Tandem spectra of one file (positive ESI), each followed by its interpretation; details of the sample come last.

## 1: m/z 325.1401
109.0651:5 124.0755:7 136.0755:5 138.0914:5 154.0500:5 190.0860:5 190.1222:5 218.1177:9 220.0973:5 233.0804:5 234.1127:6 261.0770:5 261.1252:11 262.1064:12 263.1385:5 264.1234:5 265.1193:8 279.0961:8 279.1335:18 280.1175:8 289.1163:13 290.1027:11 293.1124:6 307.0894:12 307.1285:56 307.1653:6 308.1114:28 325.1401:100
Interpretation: Ion formula C15H21N2O6+; adduct and structure open. (p = 0.99). Elutes at 1.4 min.
Peaks:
  109.0651: C7H9O+
  124.0755: C7H10NO+
  136.0755: C8H10NO+ (loss of C7H11NO5)
  138.0914: C8H12NO+ (loss of C7H9NO5)
  154.0500: C7H8NO3+ (loss of C8H13NO3)
  190.0860: C11H12NO2+ (loss of C4H9NO4)
  190.1222: C12H16NO+ (loss of C3H5NO5)
  218.1177: C13H16NO2+ (loss of C2H5NO4)
  220.0973: C12H14NO3+ (loss of C3H7NO3)
  233.0804: C13H13O4+ (loss of C2H8N2O2)
  234.1127: C13H16NO3+ (loss of C2H5NO3)
  263.1385: C14H19N2O3+ (loss of CH2O3)
  264.1234: C14H18NO4+ (loss of CH3NO2)
  265.1193: C13H17N2O4+ (loss of C2H4O2)
  279.1335: C14H19N2O4+ (loss of CH2O2)
  280.1175: C14H18NO5+ (loss of CH3NO)
  290.1027: C15H16NO5+ (loss of H2O + NH3)
  293.1124: C14H17N2O5+ (loss of CH4O)
  307.1285: C15H19N2O5+ (loss of H2O)
  325.1401: C15H21N2O6+ precursor

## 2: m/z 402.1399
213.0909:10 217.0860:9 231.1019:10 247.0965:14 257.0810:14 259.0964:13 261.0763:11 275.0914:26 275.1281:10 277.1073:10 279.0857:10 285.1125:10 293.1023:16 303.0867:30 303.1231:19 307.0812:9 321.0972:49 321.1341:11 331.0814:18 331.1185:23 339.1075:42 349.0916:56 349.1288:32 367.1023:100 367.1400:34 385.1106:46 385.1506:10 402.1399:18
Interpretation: Ion C17H24NO10+, likely [M+NH4]+ of C17H20O10; structure open. (p = 0.98). Elutes at 1.5 min.
Peaks:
  213.0909: C14H13O2+ (loss of C3H11NO8)
  217.0860: C13H13O3+ (loss of C4H11NO7)
  231.1019: C14H15O3+ (loss of C3H9NO7)
  247.0965: C14H15O4+ (loss of C3H9NO6)
  257.0810: C15H13O4+ (loss of C2H11NO6)
  259.0964: C15H15O4+ (loss of C2H9NO6)
  261.0763: C14H13O5+ (loss of C3H11NO5)
  275.0914: C15H15O5+ (loss of C2H9NO5)
  275.1281: C16H19O4+ (loss of CH5NO6)
  277.1073: C15H17O5+ (loss of C2H7NO5)
  279.0857: C14H15O6+ (loss of C3H9NO4)
  293.1023: C15H17O6+ (loss of C2H7NO4)
  303.0867: C16H15O6+ (loss of CH9NO4)
  307.0812: C15H15O7+ (loss of C2H9NO3)
  321.0972: C16H17O7+ (loss of CH7NO3)
  331.0814: C17H15O7+ (loss of H9NO3)
  339.1075: C16H19O8+ (loss of CH5NO2)
  349.0916: C17H17O8+ (loss of 2 H2O + NH3)
  367.1023: C17H19O9+ (loss of H2O + NH3)
  402.1399: C17H24NO10+ precursor

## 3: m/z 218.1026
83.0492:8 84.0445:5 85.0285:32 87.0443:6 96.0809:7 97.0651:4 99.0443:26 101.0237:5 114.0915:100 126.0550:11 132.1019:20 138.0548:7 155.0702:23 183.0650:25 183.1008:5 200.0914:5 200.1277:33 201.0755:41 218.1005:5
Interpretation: Ion formula C9H16NO5+; adduct and structure open. (p = 1.00). Elutes at 1.5 min.
Peaks:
  83.0492: C5H7O+ (loss of C4H9NO4)
  84.0445: C4H6NO+ (loss of C5H10O4)
  85.0285: C4H5O2+ (loss of C5H11NO3)
  87.0443: C4H7O2+ (loss of C5H9NO3)
  96.0809: C6H10N+ (loss of C3H6O5)
  97.0651: C6H9O+ (loss of C3H7NO4)
  99.0443: C5H7O2+ (loss of C4H9NO3)
  101.0237: C4H5O3+ (loss of C5H11NO2)
  114.0915: C6H12NO+ (loss of C3H4O4)
  126.0550: C6H8NO2+ (loss of C3H8O3)
  132.1019: C6H14NO2+ (loss of C3H2O3)
  138.0548: C7H8NO2+ (loss of C2H8O3)
  155.0702: C8H11O3+ (loss of CH5NO2)
  183.0650: C9H11O4+ (loss of H2O + NH3)
  200.0914: C9H14NO4+ (loss of H2O)
  201.0755: C9H13O5+ (loss of NH3)
  218.1005: C9H16NO5+ precursor

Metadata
Source given for the study: environmental samples
MS platform: Q Exactive
Extract: solid phase extraction (PPL)
Material: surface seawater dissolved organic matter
Method: positive mode, MS2 DDA, Q Exactive
Setting: pier surface seawater
Data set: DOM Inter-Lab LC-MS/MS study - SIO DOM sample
Tags: DOM, LC-MS/MS, Inter-Lab comparison
Repository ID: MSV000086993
